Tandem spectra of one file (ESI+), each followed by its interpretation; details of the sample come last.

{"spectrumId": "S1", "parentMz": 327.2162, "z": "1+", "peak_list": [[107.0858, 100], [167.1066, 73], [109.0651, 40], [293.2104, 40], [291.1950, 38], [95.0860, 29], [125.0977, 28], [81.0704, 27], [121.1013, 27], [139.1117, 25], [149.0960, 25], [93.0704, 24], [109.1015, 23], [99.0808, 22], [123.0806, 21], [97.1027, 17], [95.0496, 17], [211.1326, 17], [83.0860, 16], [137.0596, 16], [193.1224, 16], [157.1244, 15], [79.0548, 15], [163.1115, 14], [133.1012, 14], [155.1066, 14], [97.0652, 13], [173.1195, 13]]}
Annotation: Likely formula C18H30O5 ([M+H]+, ion C18H31O5+). Confidence 0.93. Observed at 249 s.
Peak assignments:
  291.1950 C18H27O3+ (2 H2O lost)
  211.1326 C12H19O3+
  193.1224 C12H17O2+
  167.1066 C10H15O2+
  163.1115 C11H15O+
  155.1066 C9H15O2+
  149.0960 C10H13O+
  139.1117 C9H15O+
  137.0596 C8H9O2+
  133.1012 C10H13+
  123.0806 C8H11O+
  121.1013 C9H13+
  109.1015 C8H13+
  109.0651 C7H9O+
  107.0858 C8H11+
  99.0808 C6H11O+
  97.0652 C6H9O+
  95.0860 C7H11+
  95.0496 C6H7O+
  93.0704 C7H9+
  83.0860 C6H11+
  81.0704 C6H9+
  79.0548 C6H7+

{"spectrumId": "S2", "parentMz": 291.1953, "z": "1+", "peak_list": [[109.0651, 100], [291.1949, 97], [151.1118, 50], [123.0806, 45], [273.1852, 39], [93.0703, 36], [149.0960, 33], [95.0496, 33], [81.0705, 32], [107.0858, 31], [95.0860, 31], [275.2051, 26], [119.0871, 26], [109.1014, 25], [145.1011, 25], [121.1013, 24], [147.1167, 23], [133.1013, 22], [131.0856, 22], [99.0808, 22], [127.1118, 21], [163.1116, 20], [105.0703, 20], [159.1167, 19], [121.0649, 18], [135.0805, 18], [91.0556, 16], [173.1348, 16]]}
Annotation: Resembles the [M+H]+ spectrum of 8-[3-oxo-2-[(E)-pent-2-enyl]cyclopenten-1-yl]octanoic acid (CCC=CCC1=C(CCCCCCCC(=O)O)CCC1=O, m/z 293.2111); the precursor differs by -H2. Ion C18H27O3+, neutral C18H26O3. The link is tentative. Possibly an in-source product of S1. Observed at 250 s.
Peak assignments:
  291.1949 precursor
  273.1852 C18H25O2+ (H2O lost)
  163.1116 C11H15O+
  159.1167 C12H15+
  149.0960 C10H13O+
  147.1167 C11H15+
  145.1011 C11H13+
  135.0805 C9H11O+
  133.1013 C10H13+
  131.0856 C10H11+
  123.0806 C8H11O+
  121.1013 C9H13+
  121.0649 C8H9O+
  109.1014 C8H13+
  109.0651 C7H9O+
  107.0858 C8H11+
  105.0703 C8H9+
  95.0860 C7H11+
  95.0496 C6H7O+
  93.0703 C7H9+
  81.0705 C6H9+

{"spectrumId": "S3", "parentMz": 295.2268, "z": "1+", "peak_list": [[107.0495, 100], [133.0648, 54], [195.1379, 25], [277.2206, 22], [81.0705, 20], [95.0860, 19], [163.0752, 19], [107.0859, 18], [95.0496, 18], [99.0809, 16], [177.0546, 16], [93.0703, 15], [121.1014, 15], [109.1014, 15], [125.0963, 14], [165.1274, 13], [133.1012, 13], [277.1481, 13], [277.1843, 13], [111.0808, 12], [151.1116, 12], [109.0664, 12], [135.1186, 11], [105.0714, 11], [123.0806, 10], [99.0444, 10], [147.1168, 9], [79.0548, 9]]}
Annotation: Likely formula C18H30O3 ([M+H]+, ion C18H31O3+). Confidence 0.91. Observed at 254 s.
Peak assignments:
  195.1379 C12H19O2+
  165.1274 C11H17O+
  151.1116 C10H15O+
  147.1168 C11H15+
  133.1012 C10H13+
  133.0648 C9H9O+
  125.0963 C8H13O+
  123.0806 C8H11O+
  121.1014 C9H13+
  111.0808 C7H11O+
  109.1014 C8H13+
  107.0859 C8H11+
  107.0495 C7H7O+
  99.0809 C6H11O+
  99.0444 C5H7O2+
  95.0860 C7H11+
  95.0496 C6H7O+
  93.0703 C7H9+
  81.0705 C6H9+
  79.0548 C6H7+

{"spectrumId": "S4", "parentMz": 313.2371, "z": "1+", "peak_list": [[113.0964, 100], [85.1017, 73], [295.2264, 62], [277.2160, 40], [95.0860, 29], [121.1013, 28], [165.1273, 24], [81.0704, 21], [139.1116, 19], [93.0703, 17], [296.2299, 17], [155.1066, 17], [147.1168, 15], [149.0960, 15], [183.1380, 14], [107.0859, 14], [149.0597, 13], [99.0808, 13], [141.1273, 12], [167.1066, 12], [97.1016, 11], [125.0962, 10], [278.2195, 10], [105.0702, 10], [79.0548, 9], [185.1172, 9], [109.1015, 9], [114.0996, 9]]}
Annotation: The ion is C18H33O4+. Confidence 0.99. Observed at 250 s.
Ranked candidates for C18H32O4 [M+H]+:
  13% 10,12-dioxooctadecanoic acid, CCCCCCC(=O)CC(=O)CCCCCCCCC(=O)O
  87% not listed
Peak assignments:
  295.2264 C18H31O3+ (H2O lost)
  277.2160 C18H29O2+ (2 H2O lost)
  185.1172 C10H17O3+
  183.1380 C11H19O2+
  167.1066 C10H15O2+
  165.1273 C11H17O+
  155.1066 C9H15O2+
  149.0960 C10H13O+
  149.0597 C9H9O2+
  147.1168 C11H15+
  141.1273 C9H17O+
  139.1116 C9H15O+
  125.0962 C8H13O+
  121.1013 C9H13+
  113.0964 C7H13O+
  109.1015 C8H13+
  107.0859 C8H11+
  105.0702 C8H9+
  99.0808 C6H11O+
  97.1016 C7H13+
  95.0860 C7H11+
  93.0703 C7H9+
  85.1017 C6H13+
  81.0704 C6H9+
  79.0548 C6H7+

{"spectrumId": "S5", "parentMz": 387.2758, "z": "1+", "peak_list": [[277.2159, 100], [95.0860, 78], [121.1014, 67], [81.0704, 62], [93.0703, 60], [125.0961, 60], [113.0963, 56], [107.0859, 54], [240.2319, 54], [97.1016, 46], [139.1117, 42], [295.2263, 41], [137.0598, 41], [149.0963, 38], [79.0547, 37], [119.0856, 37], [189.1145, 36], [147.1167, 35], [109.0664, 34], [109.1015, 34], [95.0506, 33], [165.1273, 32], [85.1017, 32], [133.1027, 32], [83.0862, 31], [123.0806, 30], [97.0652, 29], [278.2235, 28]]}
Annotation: The ion is C21H39O6+. Confidence 0.97. Observed at 253 s.
Peak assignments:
  295.2263 C18H31O3+ (C3H8O3 lost)
  278.2235 C18H30O2+•
  277.2159 C18H29O2+
  165.1273 C11H17O+
  149.0963 C10H13O+
  147.1167 C11H15+
  139.1117 C9H15O+
  137.0598 C8H9O2+
  125.0961 C8H13O+
  123.0806 C8H11O+
  121.1014 C9H13+
  119.0856 C9H11+
  113.0963 C7H13O+
  109.1015 C8H13+
  107.0859 C8H11+
  97.1016 C7H13+
  97.0652 C6H9O+
  95.0860 C7H11+
  93.0703 C7H9+
  85.1017 C6H13+
  83.0862 C6H11+
  81.0704 C6H9+
  79.0547 C6H7+

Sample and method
Species: Homo sapiens
MS platform: Q Exactive
Preparation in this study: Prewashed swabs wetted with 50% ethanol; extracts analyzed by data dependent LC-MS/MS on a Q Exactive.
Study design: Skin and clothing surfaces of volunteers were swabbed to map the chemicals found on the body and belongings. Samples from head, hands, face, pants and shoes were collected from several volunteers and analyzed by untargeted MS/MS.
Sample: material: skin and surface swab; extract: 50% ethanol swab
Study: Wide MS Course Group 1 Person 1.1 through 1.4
